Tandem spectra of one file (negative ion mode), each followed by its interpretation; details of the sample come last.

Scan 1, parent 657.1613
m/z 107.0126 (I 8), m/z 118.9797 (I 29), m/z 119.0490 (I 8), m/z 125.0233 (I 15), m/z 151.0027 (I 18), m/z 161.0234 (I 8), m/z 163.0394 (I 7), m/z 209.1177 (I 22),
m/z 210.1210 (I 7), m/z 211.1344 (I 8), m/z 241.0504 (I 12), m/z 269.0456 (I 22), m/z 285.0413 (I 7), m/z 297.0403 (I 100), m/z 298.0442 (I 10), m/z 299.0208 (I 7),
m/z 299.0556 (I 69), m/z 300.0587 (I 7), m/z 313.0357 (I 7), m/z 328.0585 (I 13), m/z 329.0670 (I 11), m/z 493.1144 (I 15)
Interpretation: Likely formula C35H30O13 ([M-H]-, ion C35H29O13-). Collision energy 27.5.
Peak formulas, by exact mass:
- 493.1144: C26H21O10-
- 329.0670: C17H13O7-
- 328.0585: C17H12O7-•
- 313.0357: C16H9O7-
- 299.0556: C16H11O6-
- 297.0403: C16H9O6-
- 285.0413: C15H9O6-
- 269.0456: C15H9O5-
- 241.0504: C14H9O4-
- 209.1177: C12H17O3-
- 163.0394: C9H7O3-

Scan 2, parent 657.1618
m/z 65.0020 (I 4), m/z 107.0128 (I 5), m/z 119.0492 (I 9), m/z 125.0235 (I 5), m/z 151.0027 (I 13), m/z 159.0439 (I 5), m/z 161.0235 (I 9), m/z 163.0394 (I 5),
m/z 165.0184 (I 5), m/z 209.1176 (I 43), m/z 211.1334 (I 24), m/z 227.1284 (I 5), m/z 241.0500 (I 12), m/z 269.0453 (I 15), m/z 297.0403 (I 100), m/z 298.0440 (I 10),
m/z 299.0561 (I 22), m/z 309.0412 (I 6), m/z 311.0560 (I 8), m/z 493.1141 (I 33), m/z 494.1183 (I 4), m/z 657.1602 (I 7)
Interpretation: Likely formula C35H30O13 ([M-H]-, ion C35H29O13-). Collision energy 27.5.
Peak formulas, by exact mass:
- 657.1602: C35H29O13- precursor
- 493.1141: C26H21O10-
- 311.0560: C17H11O6-
- 309.0412: C17H9O6-
- 299.0561: C16H11O6-
- 297.0403: C16H9O6-
- 269.0453: C15H9O5-
- 241.0500: C14H9O4-
- 209.1176: C12H17O3-
- 163.0394: C9H7O3-
- 125.0235: C6H5O3-

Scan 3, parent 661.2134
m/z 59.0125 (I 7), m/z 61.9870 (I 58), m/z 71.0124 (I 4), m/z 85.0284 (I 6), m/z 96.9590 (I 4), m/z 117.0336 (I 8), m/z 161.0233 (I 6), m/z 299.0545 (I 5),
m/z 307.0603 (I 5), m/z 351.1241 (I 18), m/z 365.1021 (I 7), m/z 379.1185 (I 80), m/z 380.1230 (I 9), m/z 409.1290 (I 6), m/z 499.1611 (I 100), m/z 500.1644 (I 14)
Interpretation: The ion is C32H37O15-. Collision energy 27.5.
Peak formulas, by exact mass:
- 499.1611: C26H27O10-
- 409.1290: C23H21O7-
- 379.1185: C22H19O6-
- 365.1021: C21H17O6-
- 351.1241: C21H19O5-

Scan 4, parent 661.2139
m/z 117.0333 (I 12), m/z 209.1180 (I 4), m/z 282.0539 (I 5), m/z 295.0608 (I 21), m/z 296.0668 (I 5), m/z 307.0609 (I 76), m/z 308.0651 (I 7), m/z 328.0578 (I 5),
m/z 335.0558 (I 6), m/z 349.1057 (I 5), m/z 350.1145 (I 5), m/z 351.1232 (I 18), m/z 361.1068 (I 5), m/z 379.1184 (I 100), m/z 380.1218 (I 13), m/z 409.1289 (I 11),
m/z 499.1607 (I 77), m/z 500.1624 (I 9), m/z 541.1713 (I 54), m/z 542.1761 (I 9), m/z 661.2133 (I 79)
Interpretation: Likely formula C32H38O15 ([M-H]-, ion C32H37O15-). Collision energy 27.5.
Peak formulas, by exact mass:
- 661.2133: C32H37O15- precursor
- 541.1713: C28H29O11-
- 499.1607: C26H27O10-
- 409.1289: C23H21O7-
- 379.1184: C22H19O6-
- 351.1232: C21H19O5-
- 335.0558: C19H11O6-
- 307.0609: C18H11O5-
- 295.0608: C17H11O5-
- 209.1180: C12H17O3-

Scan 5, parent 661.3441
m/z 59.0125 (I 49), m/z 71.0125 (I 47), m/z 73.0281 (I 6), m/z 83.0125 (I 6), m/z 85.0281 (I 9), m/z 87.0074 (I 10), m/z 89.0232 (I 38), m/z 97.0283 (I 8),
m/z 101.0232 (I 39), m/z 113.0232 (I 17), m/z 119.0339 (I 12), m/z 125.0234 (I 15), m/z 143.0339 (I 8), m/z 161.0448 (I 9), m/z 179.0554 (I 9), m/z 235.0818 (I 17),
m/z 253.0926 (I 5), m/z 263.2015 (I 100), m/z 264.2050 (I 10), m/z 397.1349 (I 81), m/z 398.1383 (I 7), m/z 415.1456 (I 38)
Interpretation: The ion is C32H53O14-. Collision energy 27.5.
Peak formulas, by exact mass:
- 415.1456: C15H27O13-
- 397.1349: C15H25O12-
- 263.2015: C17H27O2-
- 253.0926: C9H17O8-
- 235.0818: C9H15O7-
- 179.0554: C6H11O6-
- 161.0448: C6H9O5-

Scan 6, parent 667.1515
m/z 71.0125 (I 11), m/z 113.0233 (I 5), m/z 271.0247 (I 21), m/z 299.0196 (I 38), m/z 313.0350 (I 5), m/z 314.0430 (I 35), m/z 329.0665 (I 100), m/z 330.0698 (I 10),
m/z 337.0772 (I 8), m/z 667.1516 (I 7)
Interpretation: Likely formula C29H32O18 ([M-H]-, ion C29H31O18-). Likely class: Flavonoids. Collision energy 27.5.
Peak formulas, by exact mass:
- 667.1516: C29H31O18- precursor
- 337.0772: C12H17O11-
- 329.0665: C17H13O7-
- 314.0430: C16H10O7-•
- 313.0350: C16H9O7-

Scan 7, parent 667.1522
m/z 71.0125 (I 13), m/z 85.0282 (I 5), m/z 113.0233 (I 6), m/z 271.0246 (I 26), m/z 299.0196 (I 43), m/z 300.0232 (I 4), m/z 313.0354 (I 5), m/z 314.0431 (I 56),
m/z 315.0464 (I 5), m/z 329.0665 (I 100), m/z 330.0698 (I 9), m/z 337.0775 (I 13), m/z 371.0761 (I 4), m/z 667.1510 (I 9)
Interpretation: Likely formula C29H32O18 ([M-H]-, ion C29H31O18-). Likely class: Flavonoids. Collision energy 27.5.
Peak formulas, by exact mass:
- 667.1510: C29H31O18- precursor
- 337.0775: C12H17O11-
- 329.0665: C17H13O7-
- 314.0431: C16H10O7-•
- 313.0354: C16H9O7-

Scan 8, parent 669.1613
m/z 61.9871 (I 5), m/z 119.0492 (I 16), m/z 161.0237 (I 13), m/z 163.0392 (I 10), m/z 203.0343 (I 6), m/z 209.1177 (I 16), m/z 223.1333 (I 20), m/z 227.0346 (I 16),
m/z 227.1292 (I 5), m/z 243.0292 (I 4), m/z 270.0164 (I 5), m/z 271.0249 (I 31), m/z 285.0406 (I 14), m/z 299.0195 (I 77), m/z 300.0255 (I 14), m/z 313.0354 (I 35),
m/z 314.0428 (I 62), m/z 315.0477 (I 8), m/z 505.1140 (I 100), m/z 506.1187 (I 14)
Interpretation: Likely formula C36H30O13 ([M-H]-, ion C36H29O13-). Collision energy 27.5.
Ranked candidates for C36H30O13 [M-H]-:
- COc1cc(C2Oc3cc(-c4cc(=O)c5c(O)cc(O)cc5o4)cc(OC)c3OC2COC(=O)C=Cc2ccc(O)cc2)cc(OC)c1O (in silico): 0.14
- other: 0.86
Peak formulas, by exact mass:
- 505.1140: C27H21O10-
- 314.0428: C16H10O7-•
- 313.0354: C16H9O7-
- 285.0406: C15H9O6-
- 243.0292: C13H7O5-
- 227.0346: C13H7O4-
- 209.1177: C12H17O3-
- 203.0343: C11H7O4-
- 163.0392: C9H7O3-
- 161.0237: C9H5O3-

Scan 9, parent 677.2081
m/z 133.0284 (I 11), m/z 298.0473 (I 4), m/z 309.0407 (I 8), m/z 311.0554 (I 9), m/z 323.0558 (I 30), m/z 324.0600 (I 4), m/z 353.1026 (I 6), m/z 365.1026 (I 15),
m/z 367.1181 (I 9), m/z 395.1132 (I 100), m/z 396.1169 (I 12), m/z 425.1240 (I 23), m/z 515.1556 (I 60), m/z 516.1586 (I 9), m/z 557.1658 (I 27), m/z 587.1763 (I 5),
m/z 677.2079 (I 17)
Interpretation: Likely formula C32H38O16 ([M-H]-, ion C32H37O16-). Likely class: Flavonoids. Collision energy 27.5.
Peak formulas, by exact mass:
- 677.2079: C32H37O16- precursor
- 587.1763: C29H31O13- (C3H6O3 lost)
- 557.1658: C28H29O12-
- 515.1556: C26H27O11-
- 425.1240: C23H21O8-
- 395.1132: C22H19O7-
- 367.1181: C21H19O6-
- 365.1026: C21H17O6-
- 353.1026: C20H17O6-
- 323.0558: C18H11O6-
- 311.0554: C17H11O6-
- 309.0407: C17H9O6-

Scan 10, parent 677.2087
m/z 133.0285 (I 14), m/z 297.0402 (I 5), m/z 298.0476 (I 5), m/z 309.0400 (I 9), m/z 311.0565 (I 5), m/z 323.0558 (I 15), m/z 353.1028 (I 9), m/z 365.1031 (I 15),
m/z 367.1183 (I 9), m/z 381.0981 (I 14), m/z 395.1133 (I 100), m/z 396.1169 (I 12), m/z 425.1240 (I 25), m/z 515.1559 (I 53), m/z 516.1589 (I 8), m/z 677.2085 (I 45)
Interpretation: Likely formula C32H38O16 ([M-H]-, ion C32H37O16-). Likely class: Flavonoids. Collision energy 27.5.
Peak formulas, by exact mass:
- 677.2085: C32H37O16- precursor
- 515.1559: C26H27O11-
- 425.1240: C23H21O8-
- 395.1133: C22H19O7-
- 381.0981: C21H17O7-
- 367.1183: C21H19O6-
- 365.1031: C21H17O6-
- 353.1028: C20H17O6-
- 323.0558: C18H11O6-
- 311.0565: C17H11O6-
- 309.0400: C17H9O6-
- 297.0402: C16H9O6-

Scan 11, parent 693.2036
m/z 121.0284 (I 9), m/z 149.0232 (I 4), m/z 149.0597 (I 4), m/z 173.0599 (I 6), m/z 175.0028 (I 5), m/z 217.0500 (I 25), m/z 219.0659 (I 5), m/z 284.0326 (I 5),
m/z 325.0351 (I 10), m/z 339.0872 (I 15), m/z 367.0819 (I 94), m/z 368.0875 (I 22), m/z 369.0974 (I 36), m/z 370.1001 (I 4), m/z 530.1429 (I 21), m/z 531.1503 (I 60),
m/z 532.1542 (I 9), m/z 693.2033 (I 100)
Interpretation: Likely formula C32H38O17 ([M-H]-, ion C32H37O17-). Collision energy 27.5.
Ranked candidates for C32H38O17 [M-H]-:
- CC(C)=CCc1c(OC2OC(CO)C(O)C(O)C2O)cc(O)c2c(=O)c(OC3OC(CO)C(O)C(O)C3O)c(-c3ccc(O)c(O)c3)oc12: 0.45
- CC(C)=CCc1c(OC2OC(CO)C(O)C(O)C2O)cc2oc(-c3ccc(O)c(O)c3)c(OC3OC(CO)C(O)C(O)C3O)c(=O)c2c1O (in silico): 0.06
- other: 0.49
Peak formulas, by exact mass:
- 693.2033: C32H37O17- precursor
- 531.1503: C26H27O12-
- 530.1429: C26H26O12-•
- 369.0974: C20H17O7-
- 367.0819: C20H15O7-
- 339.0872: C19H15O6-
- 325.0351: C17H9O7-
- 219.0659: C12H11O4-
- 217.0500: C12H9O4-
- 173.0599: C11H9O2-

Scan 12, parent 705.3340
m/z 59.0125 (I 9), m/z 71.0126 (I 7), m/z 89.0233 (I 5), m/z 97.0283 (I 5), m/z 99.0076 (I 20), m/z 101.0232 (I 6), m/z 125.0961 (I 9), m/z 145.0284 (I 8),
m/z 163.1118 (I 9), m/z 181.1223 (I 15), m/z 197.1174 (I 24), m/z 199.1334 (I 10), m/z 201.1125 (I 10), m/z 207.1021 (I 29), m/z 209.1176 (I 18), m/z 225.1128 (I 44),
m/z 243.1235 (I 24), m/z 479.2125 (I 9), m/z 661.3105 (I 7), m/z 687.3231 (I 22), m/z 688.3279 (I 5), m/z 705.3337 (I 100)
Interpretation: The ion is C33H53O16-. Collision energy 27.5.
Peak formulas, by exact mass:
- 705.3337: C33H53O16- precursor
- 687.3231: C33H51O15- (H2O lost)
- 479.2125: C21H35O12-
- 243.1235: C12H19O5-
- 225.1128: C12H17O4-
- 209.1176: C12H17O3-
- 207.1021: C12H15O3-
- 201.1125: C10H17O4-
- 199.1334: C11H19O3-
- 197.1174: C11H17O3-

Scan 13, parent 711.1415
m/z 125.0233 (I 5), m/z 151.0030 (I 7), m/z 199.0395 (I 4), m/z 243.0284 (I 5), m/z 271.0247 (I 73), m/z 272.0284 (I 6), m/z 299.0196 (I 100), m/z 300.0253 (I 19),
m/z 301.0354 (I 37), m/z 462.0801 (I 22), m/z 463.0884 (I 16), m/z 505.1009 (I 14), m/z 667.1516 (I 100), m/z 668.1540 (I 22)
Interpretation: quercetin 3-O-(6''-malonyl-glucoside) 7-O-glucoside, O=C(O)CC(=O)OCC1OC(Oc2c(-c3ccc(O)c(O)c3)oc3cc(OC4OC(CO)C(O)C(O)C4O)cc(O)c3c2=O)C(O)C(O)C1O or a close isomer (C30H32O20, [M-H]-). Likely class: Flavonoids. Collision energy 27.5.
Ranked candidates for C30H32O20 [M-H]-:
- quercetin 3-O-(6''-malonyl-glucoside) 7-O-glucoside, O=C(O)CC(=O)OCC1OC(Oc2c(-c3ccc(O)c(O)c3)oc3cc(OC4OC(CO)C(O)C(O)C4O)cc(O)c3c2=O)C(O)C(O)C1O: 0.16
- O=C(O)CC(=O)OCC1OC(Oc2c(-c3ccc(OC4OC(CO)C(O)C(O)C4O)c(O)c3)oc3cc(O)cc(O)c3c2=O)C(O)C(O)C1O: 0.08
- other: 0.76
Peak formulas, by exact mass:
- 667.1516: C29H31O18- (CO2 lost)
- 463.0884: C21H19O12-
- 462.0801: C21H18O12-•
- 301.0354: C15H9O7-
- 199.0395: C12H7O3-

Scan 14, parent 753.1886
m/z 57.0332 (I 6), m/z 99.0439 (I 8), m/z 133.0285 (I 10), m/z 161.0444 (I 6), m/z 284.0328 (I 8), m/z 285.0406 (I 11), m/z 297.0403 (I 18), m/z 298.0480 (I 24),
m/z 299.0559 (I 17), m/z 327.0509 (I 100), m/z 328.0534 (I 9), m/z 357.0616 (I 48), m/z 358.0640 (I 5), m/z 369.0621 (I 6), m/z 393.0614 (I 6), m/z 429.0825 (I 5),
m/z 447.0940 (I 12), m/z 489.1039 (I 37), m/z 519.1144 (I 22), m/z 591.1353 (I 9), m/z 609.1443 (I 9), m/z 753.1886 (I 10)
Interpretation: Likely formula C33H38O20 ([M-H]-, ion C33H37O20-). Likely class: Flavonoids. Collision energy 27.5.
Peak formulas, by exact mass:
- 753.1886: C33H37O20- precursor
- 609.1443: C27H29O16-
- 591.1353: C27H27O15-
- 519.1144: C24H23O13-
- 489.1039: C23H21O12-
- 447.0940: C21H19O11-
- 429.0825: C21H17O10-
- 393.0614: C21H13O8-
- 369.0621: C19H13O8-
- 357.0616: C18H13O8-
- 327.0509: C17H11O7-
- 299.0559: C16H11O6-
- 298.0480: C16H10O6-•
- 297.0403: C16H9O6-
- 285.0406: C15H9O6-

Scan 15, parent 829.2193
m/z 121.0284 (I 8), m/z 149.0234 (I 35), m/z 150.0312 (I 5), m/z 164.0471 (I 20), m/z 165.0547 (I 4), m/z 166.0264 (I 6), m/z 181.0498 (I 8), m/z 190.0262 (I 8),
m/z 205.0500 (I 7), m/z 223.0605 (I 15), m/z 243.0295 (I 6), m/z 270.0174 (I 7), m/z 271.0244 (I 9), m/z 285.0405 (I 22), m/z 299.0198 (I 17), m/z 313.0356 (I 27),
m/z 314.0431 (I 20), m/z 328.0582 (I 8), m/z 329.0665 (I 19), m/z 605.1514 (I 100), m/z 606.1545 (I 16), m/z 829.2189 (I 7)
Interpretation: Likely formula C39H42O20 ([M-H]-, ion C39H41O20-). Likely class: Flavonoids. Collision energy 27.5.
Peak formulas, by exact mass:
- 829.2189: C39H41O20- precursor
- 605.1514: C28H29O15-
- 329.0665: C17H13O7-
- 314.0431: C16H10O7-•
- 313.0356: C16H9O7-
- 285.0405: C15H9O6-
- 243.0295: C13H7O5-
- 223.0605: C11H11O5-
- 205.0500: C11H9O4-
- 181.0498: C9H9O4-
- 164.0471: C9H8O3-•

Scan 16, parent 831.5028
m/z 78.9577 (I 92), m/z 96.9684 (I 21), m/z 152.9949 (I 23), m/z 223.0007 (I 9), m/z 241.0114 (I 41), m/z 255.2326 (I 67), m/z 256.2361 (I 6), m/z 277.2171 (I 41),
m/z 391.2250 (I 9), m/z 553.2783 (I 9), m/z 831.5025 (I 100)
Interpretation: Head-group and chain ions give phosphatidylinositol: PI 16:0_18:3, C43H77O13P, [M-H]-. Chain lengths come from the fragments; sn-positions and double-bond positions are open. Collision energy 27.5.
Peak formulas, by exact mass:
- 831.5025: C43H76O13P- precursor
- 553.2783: C25H46O11P-
- 391.2250: C19H36O6P-
- 277.2171: C18H29O2-
- 255.2326: C16H31O2-
- 241.0114: C6H10O8P-
- 223.0007: C6H8O7P-
- 152.9949: C3H6O5P-

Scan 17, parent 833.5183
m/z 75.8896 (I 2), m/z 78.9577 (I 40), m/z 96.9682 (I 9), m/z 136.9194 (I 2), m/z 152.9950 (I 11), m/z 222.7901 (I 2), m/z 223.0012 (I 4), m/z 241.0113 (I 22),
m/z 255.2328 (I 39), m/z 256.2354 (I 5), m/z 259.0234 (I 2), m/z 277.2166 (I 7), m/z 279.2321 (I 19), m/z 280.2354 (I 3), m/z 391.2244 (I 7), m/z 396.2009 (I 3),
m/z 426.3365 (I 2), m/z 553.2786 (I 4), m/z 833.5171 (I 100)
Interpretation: Level 3: PI 16:0_18:2 | C43H79O13P | [M-H]-. Collision energy 27.5.
Peak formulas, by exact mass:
- 833.5171: C43H78O13P- precursor
- 553.2786: C25H46O11P-
- 391.2244: C19H36O6P-
- 277.2166: C18H29O2-
- 259.0234: C6H12O9P-
- 255.2328: C16H31O2-
- 241.0113: C6H10O8P-
- 223.0012: C6H8O7P-
- 152.9950: C3H6O5P-

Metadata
Species named by the depositors: Cyperus rotundus
MS platform: Q Exactive
Title: Reference metabolome of Cyperus rotundus, several tissues, redundant spectra removed
